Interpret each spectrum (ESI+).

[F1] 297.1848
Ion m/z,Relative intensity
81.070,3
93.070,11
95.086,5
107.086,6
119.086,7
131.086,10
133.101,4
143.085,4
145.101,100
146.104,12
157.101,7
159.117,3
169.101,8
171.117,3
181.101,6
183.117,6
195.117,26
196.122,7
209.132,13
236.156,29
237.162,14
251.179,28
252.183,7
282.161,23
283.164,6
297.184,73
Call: Ion formula C20H25O2+; adduct and structure open. RT = 435 s.
Fragment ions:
  93.070 = C7H9+
  95.086 = C7H11+
  107.086 = C8H11+ loss of C12H14O2
  119.086 = C9H11+ loss of C11H14O2
  131.086 = C10H11+ loss of C10H14O2
  145.101 = C11H13+ loss of C9H12O2
  157.101 = C12H13+ loss of C8H12O2
  169.101 = C13H13+ loss of C7H12O2
  181.101 = C14H13+ loss of C6H12O2
  183.117 = C14H15+ loss of C6H10O2
  195.117 = C15H15+ loss of C5H10O2
  209.132 = C16H17+ loss of C4H8O2
  236.156 = C18H20+•
  251.179 = C19H23+ loss of CH2O2
  282.161 = C19H22O2+•
  297.184 = C20H25O2+ (precursor)

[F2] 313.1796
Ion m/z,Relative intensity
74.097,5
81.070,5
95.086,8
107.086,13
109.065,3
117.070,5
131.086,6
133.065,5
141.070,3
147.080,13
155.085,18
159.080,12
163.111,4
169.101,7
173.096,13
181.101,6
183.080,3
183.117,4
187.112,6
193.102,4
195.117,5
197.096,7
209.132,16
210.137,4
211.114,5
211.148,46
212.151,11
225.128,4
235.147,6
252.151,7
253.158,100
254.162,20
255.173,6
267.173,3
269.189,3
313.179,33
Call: Ion formula C20H25O3+; adduct and structure open. RT = 424 s.
Fragment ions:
  81.070 = C6H9+
  95.086 = C7H11+
  107.086 = C8H11+
  117.070 = C9H9+ loss of C11H16O3
  131.086 = C10H11+ loss of C10H14O3
  133.065 = C9H9O+ loss of C11H16O2
  147.080 = C10H11O+ loss of C10H14O2
  155.085 = C12H11+ loss of C8H14O3
  159.080 = C11H11O+ loss of C9H14O2
  163.111 = C11H15O+ loss of C9H10O2
  169.101 = C13H13+ loss of C7H12O3
  173.096 = C12H13O+ loss of C8H12O2
  181.101 = C14H13+ loss of C6H12O3
  183.117 = C14H15+ loss of C6H10O3
  187.112 = C13H15O+ loss of C7H10O2
  193.102 = C15H13+ loss of C5H12O3
  195.117 = C15H15+ loss of C5H10O3
  197.096 = C14H13O+ loss of C6H12O2
  209.132 = C16H17+ loss of C4H8O3
  211.148 = C16H19+ loss of C4H6O3
  225.128 = C16H17O+ loss of C4H8O2
  253.158 = C18H21O+ loss of C2H4O2
  313.179 = C20H25O3+ (precursor)

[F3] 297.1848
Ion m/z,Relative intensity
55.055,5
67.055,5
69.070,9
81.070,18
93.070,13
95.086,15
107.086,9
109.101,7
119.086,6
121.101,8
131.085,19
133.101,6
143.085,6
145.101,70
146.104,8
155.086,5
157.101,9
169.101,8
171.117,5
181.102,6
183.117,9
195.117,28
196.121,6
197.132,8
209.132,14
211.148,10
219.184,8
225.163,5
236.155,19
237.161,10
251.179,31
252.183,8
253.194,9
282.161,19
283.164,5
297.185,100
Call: Ion formula C20H25O2+; adduct and structure open. Class: Prenol lipids. RT = 419 s.
Fragment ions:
  55.055 = C4H7+
  67.055 = C5H7+
  69.070 = C5H9+
  81.070 = C6H9+
  93.070 = C7H9+
  95.086 = C7H11+
  107.086 = C8H11+ loss of C12H14O2
  109.101 = C8H13+ loss of C12H12O2
  119.086 = C9H11+ loss of C11H14O2
  131.085 = C10H11+ loss of C10H14O2
  143.085 = C11H11+ loss of C9H14O2
  145.101 = C11H13+ loss of C9H12O2
  155.086 = C12H11+ loss of C8H14O2
  157.101 = C12H13+ loss of C8H12O2
  169.101 = C13H13+ loss of C7H12O2
  171.117 = C13H15+ loss of C7H10O2
  181.102 = C14H13+ loss of C6H12O2
  183.117 = C14H15+ loss of C6H10O2
  195.117 = C15H15+ loss of C5H10O2
  211.148 = C16H19+ loss of C4H6O2
  225.163 = C17H21+ loss of C3H4O2
  251.179 = C19H23+ loss of CH2O2
  282.161 = C19H22O2+•
  297.185 = C20H25O2+ (precursor)

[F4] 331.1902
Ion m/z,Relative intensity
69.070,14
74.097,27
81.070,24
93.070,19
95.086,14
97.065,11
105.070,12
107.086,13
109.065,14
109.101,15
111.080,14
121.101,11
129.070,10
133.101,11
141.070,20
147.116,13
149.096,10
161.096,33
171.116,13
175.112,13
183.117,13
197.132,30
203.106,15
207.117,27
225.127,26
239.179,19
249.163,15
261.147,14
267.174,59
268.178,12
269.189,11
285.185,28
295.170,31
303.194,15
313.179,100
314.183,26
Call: Ion formula C20H27O4+; adduct and structure open. RT = 419 s.
Fragment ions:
  69.070 = C5H9+
  81.070 = C6H9+
  93.070 = C7H9+
  95.086 = C7H11+
  97.065 = C6H9O+
  105.070 = C8H9+
  107.086 = C8H11+
  109.065 = C7H9O+
  109.101 = C8H13+
  111.080 = C7H11O+
  129.070 = C10H9+
  141.070 = C11H9+ loss of C9H18O4
  147.116 = C11H15+ loss of C9H12O4
  149.096 = C10H13O+ loss of C10H14O3
  161.096 = C11H13O+ loss of C9H14O3
  171.116 = C13H15+ loss of C7H12O4
  175.112 = C12H15O+ loss of C8H12O3
  183.117 = C14H15+ loss of C6H12O4
  197.132 = C15H17+ loss of C5H10O4
  225.127 = C16H17O+ loss of C4H10O3
  239.179 = C18H23+ loss of C2H4O4
  267.174 = C19H23O+ loss of CH2O2 + H2O
  285.185 = C19H25O2+ loss of CH2O2
  295.170 = C20H23O2+ loss of 2 H2O
  313.179 = C20H25O3+ loss of H2O

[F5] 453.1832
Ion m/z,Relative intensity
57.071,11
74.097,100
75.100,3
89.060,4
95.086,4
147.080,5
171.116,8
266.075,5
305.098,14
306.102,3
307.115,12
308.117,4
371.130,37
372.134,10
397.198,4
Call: Unassigned. RT = 432 s

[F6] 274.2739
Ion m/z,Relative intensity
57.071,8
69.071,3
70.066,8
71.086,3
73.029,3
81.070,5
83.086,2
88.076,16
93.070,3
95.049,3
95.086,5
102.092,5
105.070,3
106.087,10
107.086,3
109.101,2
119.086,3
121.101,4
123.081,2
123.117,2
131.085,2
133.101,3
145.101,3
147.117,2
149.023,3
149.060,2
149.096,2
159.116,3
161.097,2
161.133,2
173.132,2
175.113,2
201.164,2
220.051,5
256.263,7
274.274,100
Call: Ion formula C16H36NO2+; adduct and structure open. RT = 424 s.
Fragment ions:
  57.071 = C4H9+
  69.071 = C5H9+
  71.086 = C5H11+
  73.029 = C3H5O2+
  81.070 = C6H9+ loss of C10H27NO2
  83.086 = C6H11+ loss of C10H25NO2
  93.070 = C7H9+ loss of C9H27NO2
  95.086 = C7H11+ loss of C9H25NO2
  107.086 = C8H11+ loss of C8H25NO2
  109.101 = C8H13+ loss of C8H23NO2
  123.117 = C9H15+ loss of C7H21NO2
  256.263 = C16H34NO+ loss of H2O
  274.274 = C16H36NO2+ (precursor)

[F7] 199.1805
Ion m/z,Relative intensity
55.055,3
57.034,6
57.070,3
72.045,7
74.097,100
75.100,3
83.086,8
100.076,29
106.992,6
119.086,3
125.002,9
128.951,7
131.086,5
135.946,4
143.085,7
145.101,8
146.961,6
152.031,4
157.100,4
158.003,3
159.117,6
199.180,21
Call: Ion C11H23N2O+, likely [M+H]+ of C11H22N2O; structure open. RT = 443 s.
Chance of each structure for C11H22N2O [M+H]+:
  3-cyclohexyl-1,1-diethylurea, CCN(CC)C(=O)NC1CCCCC1 45%
  none of these 55%
Fragment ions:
  57.034 = C3H5O+ loss of C8H18N2
  72.045 = C3H6NO+ loss of C8H17N
  74.097 = C4H12N+ loss of C7H11NO
  83.086 = C6H11+ loss of C5H12N2O
  100.076 = C5H10NO+ loss of C6H13N
  199.180 = C11H23N2O+ (precursor)

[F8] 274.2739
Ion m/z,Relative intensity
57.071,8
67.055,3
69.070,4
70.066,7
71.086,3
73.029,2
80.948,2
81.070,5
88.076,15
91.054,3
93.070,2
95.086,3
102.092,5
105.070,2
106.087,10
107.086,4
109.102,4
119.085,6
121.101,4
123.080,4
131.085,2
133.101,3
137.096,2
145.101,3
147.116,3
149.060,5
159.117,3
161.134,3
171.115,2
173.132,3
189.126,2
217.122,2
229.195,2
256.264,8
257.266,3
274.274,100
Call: Ion formula C16H36NO2+; adduct and structure open. RT = 429 s.
Fragment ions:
  57.071 = C4H9+
  67.055 = C5H7+
  69.070 = C5H9+
  71.086 = C5H11+
  73.029 = C3H5O2+
  81.070 = C6H9+ loss of C10H27NO2
  93.070 = C7H9+ loss of C9H27NO2
  95.086 = C7H11+ loss of C9H25NO2
  107.086 = C8H11+ loss of C8H25NO2
  109.102 = C8H13+ loss of C8H23NO2
  256.264 = C16H34NO+ loss of H2O
  274.274 = C16H36NO2+ (precursor)

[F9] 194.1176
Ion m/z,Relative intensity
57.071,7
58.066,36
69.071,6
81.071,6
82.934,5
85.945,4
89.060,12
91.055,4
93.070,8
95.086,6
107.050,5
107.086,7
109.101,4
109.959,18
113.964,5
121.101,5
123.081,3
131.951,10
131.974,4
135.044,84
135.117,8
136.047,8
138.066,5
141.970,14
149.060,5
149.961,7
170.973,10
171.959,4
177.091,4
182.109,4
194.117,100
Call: Ion formula C11H16NO2+; adduct and structure open. RT = 423 s.
Fragment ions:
  57.071 = C4H9+ loss of C7H7NO2
  58.066 = C3H8N+ loss of C8H8O2
  69.071 = C5H9+ loss of C6H7NO2
  81.071 = C6H9+ loss of C5H7NO2
  91.055 = C7H7+ loss of C4H9NO2
  93.070 = C7H9+ loss of C4H7NO2
  95.086 = C7H11+ loss of C4H5NO2
  107.050 = C7H7O+ loss of C4H9NO
  107.086 = C8H11+ loss of C3H5NO2
  109.101 = C8H13+ loss of C3H3NO2
  135.044 = C8H7O2+ loss of C3H9N
  135.117 = C10H15+ loss of CHNO2
  149.060 = C9H9O2+ loss of C2H7N
  177.091 = C11H13O2+ loss of NH3
  194.117 = C11H16NO2+ (precursor)

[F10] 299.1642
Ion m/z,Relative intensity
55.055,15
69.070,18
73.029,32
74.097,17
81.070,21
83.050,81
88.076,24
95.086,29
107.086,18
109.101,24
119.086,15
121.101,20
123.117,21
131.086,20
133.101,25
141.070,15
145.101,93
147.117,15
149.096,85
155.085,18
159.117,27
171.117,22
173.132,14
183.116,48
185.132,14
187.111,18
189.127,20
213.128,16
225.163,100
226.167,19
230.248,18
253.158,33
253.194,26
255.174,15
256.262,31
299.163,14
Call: Ion formula C19H23O3+; adduct and structure open. RT = 441 s.
Fragment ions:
  55.055 = C4H7+
  69.070 = C5H9+
  73.029 = C3H5O2+
  81.070 = C6H9+
  83.050 = C5H7O+
  95.086 = C7H11+
  107.086 = C8H11+ loss of C11H12O3
  109.101 = C8H13+ loss of C11H10O3
  119.086 = C9H11+ loss of C10H12O3
  123.117 = C9H15+ loss of C10H8O3
  131.086 = C10H11+ loss of C9H12O3
  141.070 = C11H9+ loss of C8H14O3
  145.101 = C11H13+ loss of C8H10O3
  147.117 = C11H15+ loss of C8H8O3
  149.096 = C10H13O+ loss of C9H10O2
  155.085 = C12H11+ loss of C7H12O3
  159.117 = C12H15+ loss of C7H8O3
  171.117 = C13H15+ loss of C6H8O3
  173.132 = C13H17+ loss of C6H6O3
  183.116 = C14H15+ loss of C5H8O3
  187.111 = C13H15O+ loss of C6H8O2
  189.127 = C13H17O+ loss of C6H6O2
  213.128 = C15H17O+ loss of C4H6O2
  225.163 = C17H21+ loss of C2H2O3
  299.163 = C19H23O3+ (precursor)

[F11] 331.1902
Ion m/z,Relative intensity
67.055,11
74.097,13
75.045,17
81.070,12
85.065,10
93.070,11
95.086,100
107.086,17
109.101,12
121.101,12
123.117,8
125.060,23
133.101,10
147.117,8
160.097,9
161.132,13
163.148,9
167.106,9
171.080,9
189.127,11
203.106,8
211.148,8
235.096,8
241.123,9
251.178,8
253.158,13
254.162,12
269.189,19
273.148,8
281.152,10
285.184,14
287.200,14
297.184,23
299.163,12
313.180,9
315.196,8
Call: Ion formula C20H27O4+; adduct and structure open. RT = 425 s.
Fragment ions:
  67.055 = C5H7+
  75.045 = C3H7O2+
  81.070 = C6H9+
  85.065 = C5H9O+
  93.070 = C7H9+
  95.086 = C7H11+
  107.086 = C8H11+
  109.101 = C8H13+
  123.117 = C9H15+
  125.060 = C7H9O2+
  147.117 = C11H15+ loss of C9H12O4
  161.132 = C12H17+ loss of C8H10O4
  163.148 = C12H19+ loss of C8H8O4
  167.106 = C10H15O2+ loss of C10H12O2
  171.080 = C12H11O+ loss of C8H16O3
  189.127 = C13H17O+ loss of C7H10O3
  211.148 = C16H19+ loss of C4H8O4
  241.123 = C16H17O2+ loss of C4H10O2
  273.148 = C17H21O3+ loss of C3H6O
  287.200 = C19H27O2+ loss of CO2
  313.180 = C20H25O3+ loss of H2O

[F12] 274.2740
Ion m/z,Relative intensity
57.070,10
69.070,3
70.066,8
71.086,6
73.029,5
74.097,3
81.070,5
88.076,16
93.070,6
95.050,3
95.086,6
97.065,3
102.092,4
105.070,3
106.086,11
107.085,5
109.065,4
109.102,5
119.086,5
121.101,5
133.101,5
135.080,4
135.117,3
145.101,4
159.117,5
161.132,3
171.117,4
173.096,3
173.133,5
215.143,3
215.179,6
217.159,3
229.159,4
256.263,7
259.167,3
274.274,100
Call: Ion formula C16H36NO2+; adduct and structure open. RT = 443 s.
Fragment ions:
  57.070 = C4H9+
  69.070 = C5H9+
  71.086 = C5H11+
  73.029 = C3H5O2+
  81.070 = C6H9+ loss of C10H27NO2
  93.070 = C7H9+ loss of C9H27NO2
  95.086 = C7H11+ loss of C9H25NO2
  97.065 = C6H9O+ loss of C10H27NO
  107.085 = C8H11+ loss of C8H25NO2
  109.102 = C8H13+ loss of C8H23NO2
  135.117 = C10H15+ loss of C6H21NO2
  256.263 = C16H34NO+ loss of H2O
  274.274 = C16H36NO2+ (precursor)

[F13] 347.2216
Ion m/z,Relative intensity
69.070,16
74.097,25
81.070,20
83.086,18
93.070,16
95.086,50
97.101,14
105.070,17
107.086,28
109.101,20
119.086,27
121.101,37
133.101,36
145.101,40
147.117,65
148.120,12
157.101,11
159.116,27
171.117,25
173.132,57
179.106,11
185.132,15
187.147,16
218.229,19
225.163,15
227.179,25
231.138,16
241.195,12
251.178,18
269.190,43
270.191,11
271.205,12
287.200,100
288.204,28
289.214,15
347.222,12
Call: Ion formula C21H31O4+; adduct and structure open. RT = 442 s.
Fragment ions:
  69.070 = C5H9+
  81.070 = C6H9+
  83.086 = C6H11+
  93.070 = C7H9+
  95.086 = C7H11+
  97.101 = C7H13+
  105.070 = C8H9+
  107.086 = C8H11+
  109.101 = C8H13+
  119.086 = C9H11+
  145.101 = C11H13+
  147.117 = C11H15+
  157.101 = C12H13+ loss of C9H18O4
  159.116 = C12H15+ loss of C9H16O4
  171.117 = C13H15+ loss of C8H16O4
  173.132 = C13H17+ loss of C8H14O4
  179.106 = C11H15O2+ loss of C10H16O2
  227.179 = C17H23+ loss of C4H8O4
  231.138 = C15H19O2+ loss of C6H12O2
  241.195 = C18H25+ loss of C3H6O4
  269.190 = C19H25O+ loss of C2H6O3
  287.200 = C19H27O2+ loss of C2H4O2
  347.222 = C21H31O4+ (precursor)

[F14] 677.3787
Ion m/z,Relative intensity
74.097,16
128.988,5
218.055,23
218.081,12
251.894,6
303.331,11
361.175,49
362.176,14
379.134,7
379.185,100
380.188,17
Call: No confident match or formula. RT = 433 s

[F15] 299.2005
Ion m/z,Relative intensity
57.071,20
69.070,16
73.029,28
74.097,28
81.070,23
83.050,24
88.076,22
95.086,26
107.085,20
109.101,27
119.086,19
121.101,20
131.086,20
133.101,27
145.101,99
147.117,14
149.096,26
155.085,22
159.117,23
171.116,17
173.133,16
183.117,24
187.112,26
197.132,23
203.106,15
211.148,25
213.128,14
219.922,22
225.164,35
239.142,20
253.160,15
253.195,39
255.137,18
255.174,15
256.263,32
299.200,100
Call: Ion formula C20H27O2+; adduct and structure open. RT = 443 s.
Chance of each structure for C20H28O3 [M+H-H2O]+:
  CC(C)(O)c1ccc2c(c1)CCC1C(C)(C(=O)O)CCCC21C 14%
  C=C1CC23CC1CC=C2C1(C)CCCC(C)(C(=O)O)C1CC3O 3%
  none of these 83%
Fragment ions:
  57.071 = C4H9+
  69.070 = C5H9+
  73.029 = C3H5O2+
  81.070 = C6H9+
  83.050 = C5H7O+
  95.086 = C7H11+
  107.085 = C8H11+ loss of C12H16O2
  109.101 = C8H13+ loss of C12H14O2
  119.086 = C9H11+ loss of C11H16O2
  131.086 = C10H11+ loss of C10H16O2
  145.101 = C11H13+ loss of C9H14O2
  147.117 = C11H15+ loss of C9H12O2
  149.096 = C10H13O+ loss of C10H14O
  155.085 = C12H11+ loss of C8H16O2
  159.117 = C12H15+ loss of C8H12O2
  171.116 = C13H15+ loss of C7H12O2
  173.133 = C13H17+ loss of C7H10O2
  183.117 = C14H15+ loss of C6H12O2
  187.112 = C13H15O+ loss of C7H12O
  197.132 = C15H17+ loss of C5H10O2
  203.106 = C13H15O2+ loss of C7H12
  211.148 = C16H19+ loss of C4H8O2
  213.128 = C15H17O+ loss of C5H10O
  225.164 = C17H21+ loss of C3H6O2
  253.160 = C18H21O+ loss of C2H6O
  253.195 = C19H25+ loss of CH2O2
  255.174 = C18H23O+ loss of C2H4O
  299.200 = C20H27O2+ (precursor)

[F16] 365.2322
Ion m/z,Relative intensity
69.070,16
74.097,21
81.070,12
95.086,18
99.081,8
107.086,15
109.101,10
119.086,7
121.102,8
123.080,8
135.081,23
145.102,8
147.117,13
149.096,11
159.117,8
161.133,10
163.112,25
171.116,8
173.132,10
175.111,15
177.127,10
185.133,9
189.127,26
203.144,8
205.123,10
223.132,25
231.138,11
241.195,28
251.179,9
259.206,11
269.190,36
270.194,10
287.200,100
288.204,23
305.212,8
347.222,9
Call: Ion C21H33O5+, likely [M+H]+ of C21H32O5; structure open. RT = 440 s.
Fragment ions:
  69.070 = C5H9+
  81.070 = C6H9+
  95.086 = C7H11+
  99.081 = C6H11O+
  107.086 = C8H11+
  109.101 = C8H13+
  119.086 = C9H11+
  123.080 = C8H11O+
  135.081 = C9H11O+
  145.102 = C11H13+
  147.117 = C11H15+
  149.096 = C10H13O+
  159.117 = C12H15+
  161.133 = C12H17+
  163.112 = C11H15O+
  171.116 = C13H15+ loss of C8H18O5
  173.132 = C13H17+ loss of C8H16O5
  175.111 = C12H15O+ loss of C9H18O4
  177.127 = C12H17O+ loss of C9H16O4
  185.133 = C14H17+ loss of C7H16O5
  189.127 = C13H17O+ loss of C8H16O4
  203.144 = C14H19O+ loss of C7H14O4
  205.123 = C13H17O2+ loss of C8H16O3
  223.132 = C13H19O3+ loss of C8H14O2
  231.138 = C15H19O2+ loss of C6H14O3
  241.195 = C18H25+ loss of C3H8O5
  251.179 = C19H23+ loss of C2H10O5
  259.206 = C18H27O+ loss of C3H6O4
  269.190 = C19H25O+ loss of C2H8O4
  287.200 = C19H27O2+ loss of C2H6O3
  305.212 = C19H29O3+ loss of C2H4O2
  347.222 = C21H31O4+ loss of H2O

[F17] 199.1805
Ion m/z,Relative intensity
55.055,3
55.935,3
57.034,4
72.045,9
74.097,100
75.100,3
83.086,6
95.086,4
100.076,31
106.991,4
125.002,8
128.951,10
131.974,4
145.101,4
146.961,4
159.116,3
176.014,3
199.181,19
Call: Ion C11H23N2O+, likely [M+H]+ of C11H22N2O; structure open. RT = 419 s.
Chance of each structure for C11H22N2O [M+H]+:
  3-cyclohexyl-1,1-diethylurea, CCN(CC)C(=O)NC1CCCCC1 45%
  none of these 55%
Fragment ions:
  57.034 = C3H5O+ loss of C8H18N2
  72.045 = C3H6NO+ loss of C8H17N
  74.097 = C4H12N+ loss of C7H11NO
  83.086 = C6H11+ loss of C5H12N2O
  100.076 = C5H10NO+ loss of C6H13N
  199.181 = C11H23N2O+ (precursor)

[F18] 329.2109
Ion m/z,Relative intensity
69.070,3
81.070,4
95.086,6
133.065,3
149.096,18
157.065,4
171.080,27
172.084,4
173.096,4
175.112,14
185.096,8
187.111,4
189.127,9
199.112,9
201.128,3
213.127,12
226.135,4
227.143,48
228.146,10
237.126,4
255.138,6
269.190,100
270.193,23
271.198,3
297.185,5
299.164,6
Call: Ion formula C21H29O3+; adduct and structure open. RT = 446 s.
Fragment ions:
  81.070 = C6H9+
  95.086 = C7H11+
  149.096 = C10H13O+ loss of C11H16O2
  171.080 = C12H11O+ loss of C9H18O2
  175.112 = C12H15O+ loss of C9H14O2
  185.096 = C13H13O+ loss of C8H16O2
  187.111 = C13H15O+ loss of C8H14O2
  189.127 = C13H17O+ loss of C8H12O2
  199.112 = C14H15O+ loss of C7H14O2
  213.127 = C15H17O+ loss of C6H12O2
  227.143 = C16H19O+ loss of C5H10O2
  255.138 = C17H19O2+ loss of C4H10O
  269.190 = C19H25O+ loss of C2H4O2
  297.185 = C20H25O2+ loss of CH4O
  299.164 = C19H23O3+ loss of C2H6

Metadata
Source given for the study: environmental samples
Acquired on: Q Exactive HF
Preparation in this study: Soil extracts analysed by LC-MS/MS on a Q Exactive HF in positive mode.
Material: forest soil
Method: positive mode LC-MS/MS, Q Exactive HF
Setting: forest
Title: Tuebingen Forest Soil Meta-Metabolome
